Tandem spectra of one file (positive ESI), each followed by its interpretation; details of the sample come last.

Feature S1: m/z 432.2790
- dominant [> 40 %]: 415.251 [C18H39O10+ (loss of NH3)], 133.086 [C6H13O3+], 177.114 [C11H15NO+•], 89.059 [C4H9O2+]
- intermediate [10–40 %]: 371.229 [C16H35O9+ (loss of C2H7NO)], 416.259, 221.137 [C10H21O5+]
- minor [≤ 10 %]: 432.285, 107.069, 222.140, 87.043 [C4H7O2+], 304.081, 309.187, 134.090
Which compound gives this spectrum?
The ion is C18H42NO10+. Elutes at 0.6 min.

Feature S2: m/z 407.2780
- dominant [> 40 %]: 371.257 [C24H35O3+ (loss of 2 H2O)], 353.248 [C24H33O2+ (loss of 3 H2O)], 325.252 [C23H33O+ (loss of CH6O4)], 213.164 [C16H21+ (loss of C8H18O5)]
- intermediate [10–40 %]: 389.266 [C24H37O4+ (loss of H2O)], 341.250, 133.102, 369.236, 323.235 [C23H31O+ (loss of CH8O4)], 387.252, 157.101 [C12H13+], 131.086 [C10H11+], 351.228, 335.237 [C24H31O+ (loss of H8O4)]
Annotation?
The ion is C24H39O5+. Elutes at 2.9 min.

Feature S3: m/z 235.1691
- dominant [> 40 %]: 81.033 [C5H5O+ (loss of C10H18O)], 235.167 [C15H23O2+ (precursor)]
- intermediate [10–40 %]: 135.117 [C10H15+ (loss of C5H8O2)], 135.082, 121.102 [C9H13+ (loss of C6H10O2)], 95.051, 93.069, 83.086 [C6H11+ (loss of C9H12O2)], 81.071 [C6H9+ (loss of C9H14O2)], 143.086, 161.134, 145.101 [C11H13+ (loss of C4H10O2)], 232.995, 157.068
Annotation?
The ion is C15H23O2+. Elutes at 3.0 min.

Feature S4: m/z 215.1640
- dominant [> 40 %]: 95.086 [C7H11+ (loss of C5H12O3)], 161.133 [C12H17+ (loss of 3 H2O)], 179.144, 197.154 [C12H21O2+ (loss of H2O)]
- intermediate [10–40 %]: 81.069, 137.133 [C10H17+ (loss of C2H6O3)], 97.062, 91.051, 83.084, 105.070 [C8H9+ (loss of C4H14O3)], 179.074, 107.081, 119.086 [C9H11+ (loss of C3H12O3)], 180.145
Identity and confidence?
The ion is C12H23O3+. This ion alone may not settle the call. Elutes at 3.6 min.

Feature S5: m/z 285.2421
- dominant [> 40 %]: 95.085 [C7H11+ (loss of C10H22O3)], 81.070 [C6H9+], 109.101 [C8H13+ (loss of C9H20O3)]
- intermediate [10–40 %]: 93.070 [C7H9+ (loss of C10H24O3)], 135.117 [C10H15+ (loss of C7H18O3)], 107.086 [C8H11+ (loss of C9H22O3)], 121.101 [C9H13+ (loss of C8H20O3)], 79.055 [C6H7+], 149.132 [C11H17+ (loss of C6H16O3)], 83.085 [C6H11+], 123.115, 91.054 [C7H7+ (loss of C10H26O3)]
- minor [≤ 10 %]: 96.090, 249.222 [C17H29O+ (loss of 2 H2O)]
Best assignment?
The ion is C17H33O3+. Elutes at 3.6 min.

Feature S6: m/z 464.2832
- dominant [> 40 %]: 464.285 [C26H42NO4S+ (precursor)]
- intermediate [10–40 %]: 126.023 [C2H8NO3S+], 339.268 [C24H35O+ (loss of C2H7NO3S)], 175.149, 340.276 [C24H36O+•], 89.060, 313.275 [C22H35N+•], 159.118, 208.064 [C7H14NO4S+], 135.117 [C10H15+], 147.116 [C11H15+], 145.101 [C11H13+], 215.182 [C13H27S+]
- minor [≤ 10 %]: 161.129
Best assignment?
The ion is C26H42NO4S+. Likely class: Steroids and steroid derivatives. Elutes at 3.8 min.

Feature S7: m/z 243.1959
- dominant [> 40 %]: 207.173 [C14H23O+ (loss of 2 H2O)], 179.178 [C13H23+ (loss of CH2O2 + H2O)], 81.069 [C6H9+ (loss of C8H18O3)]
- intermediate [10–40 %]: 123.117 [C9H15+ (loss of C5H12O3)], 189.163 [C14H21+ (loss of 3 H2O)], 109.101 [C8H13+ (loss of C6H14O3)], 83.086, 225.183, 97.102 [C7H13+ (loss of C7H14O3)], 137.131, 133.102, 147.116 [C11H15+ (loss of C3H12O3)], 95.085 [C7H11+ (loss of C7H16O3)], 119.086 [C9H11+ (loss of C5H16O3)]
What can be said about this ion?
Ion C14H27O3+, likely [M+H]+ of C14H26O3; structure open. Elutes at 4.0 min.

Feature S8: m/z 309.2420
- dominant [> 40 %]: 95.085 [C7H11+], 81.070 [C6H9+], 93.070 [C7H9+], 109.100
- intermediate [10–40 %]: 107.085 [C8H11+], 135.116 [C10H15+ (loss of C9H18O3)], 79.054 [C6H7+], 149.132 [C11H17+ (loss of C8H16O3)], 121.101 [C9H13+ (loss of C10H20O3)], 83.085 [C6H11+], 249.217, 133.100, 91.053, 97.102
What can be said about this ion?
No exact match. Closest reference: Avocadene 2-acetate, C=CCCCCCCCCCCCC(O)CC(CO)OC(C)=O ([M+H-H2O]+ 311.2581), shifted by -2.0157 (-H2). Ion formula C19H33O3+. The formula is firmer than the structure. Elutes at 4.0 min.

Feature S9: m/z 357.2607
- dominant [> 40 %]: 357.261 [C18H38NaO5+ (precursor)]
- intermediate [10–40 %]: 177.164 [C13H21+ (loss of C5H17NaO5)]
- minor [≤ 10 %]: 121.102 [C9H13+], 107.086 [C8H11+], 93.070 [C7H9+], 337.291, 79.054 [C6H7+], 135.116 [C10H15+], 95.085 [C7H11+], 178.165, 81.070 [C6H9+], 149.132 [C11H17+], 83.087, 217.198
Identity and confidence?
Ion C18H38NaO5+, likely [M+Na]+ of C18H38O5; structure open. This ion alone may not settle the call. Elutes at 4.0 min.

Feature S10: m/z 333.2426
- dominant [> 40 %]: 219.137 [C14H19O2+ (loss of C7H14O)], 81.034 [C5H5O+], 193.122 [C12H17O2+ (loss of C9H16O)], 315.230 [C21H31O2+ (loss of H2O)], 99.081 [C6H11O+], 333.244 [C21H33O3+ (precursor)]
- intermediate [10–40 %]: 95.050, 91.054 [C7H7+], 121.102, 133.090, 107.049 [C7H7O+], 83.086 [C6H11+], 89.059, 129.071
What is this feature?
The ion is C21H33O3+. Elutes at 4.0 min.
Structure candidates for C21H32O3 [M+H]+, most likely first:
  CC1C(=O)C2C(C)(C)CCCC2(C)C(O)(CCc2ccoc2)C1C (7%)
  14-(furan-3-yl)-3,7,11-trimethyltetradeca-7,10-dienoic acid, CC(=CCC=C(C)CCCC(C)CC(=O)O)CCCc1ccoc1 (6%)
  other (87%)

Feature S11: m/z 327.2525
- dominant [> 40 %]: 95.086 [C7H11+], 81.070 [C6H9+]
- intermediate [10–40 %]: 121.101 [C9H13+], 109.100 [C8H13+], 93.070 [C7H9+], 135.116 [C10H15+ (loss of C9H20O4)], 149.132 [C11H17+ (loss of C8H18O4)], 249.218, 123.117 [C9H15+], 83.085 [C6H11+]
- minor [≤ 10 %]: 79.054 [C6H7+], 107.085 [C8H11+], 91.053, 97.101 [C7H13+]
What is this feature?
Ion C19H35O4+, likely [M+H]+ of C19H34O4; structure open. Elutes at 4.1 min.
Structure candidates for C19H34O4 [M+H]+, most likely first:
  Avocadyne Acetate, C#CCCCCCCCCCCCC(O)CC(O)COC(C)=O (30%)
  1,2-dihydroxyheptadec-16-yn-4-yl acetate, C#CCCCCCCCCCCCC(CC(O)CO)OC(C)=O (5%)
  other (65%)

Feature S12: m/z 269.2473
- dominant [> 40 %]: 269.248 [C17H33O2+ (precursor)], 121.101 [C9H13+ (loss of C8H20O2)], 233.225 [C17H29+ (loss of 2 H2O)], 95.086 [C7H11+ (loss of C10H22O2)], 81.070 [C6H9+ (loss of C11H24O2)], 109.101 [C8H13+ (loss of C9H20O2)]
- intermediate [10–40 %]: 251.237 [C17H31O+ (loss of H2O)], 135.117 [C10H15+ (loss of C7H18O2)], 101.059 [C5H9O2+ (loss of C12H24)], 149.135, 93.071, 87.043 [C4H7O2+ (loss of C13H26)], 97.100 [C7H13+ (loss of C10H20O2)], 83.086 [C6H11+ (loss of C11H22O2)]
Annotation?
The ion is C17H33O2+. Elutes at 4.2 min.

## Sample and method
Source: Homo sapiens
MS platform: maXis
Method: RP C18 LC-MS/MS positive, maXis qTOF
Material: feces (swab extract)
Extract: 90% ethanol
Data set: AMG 500 antibiotics 09222016
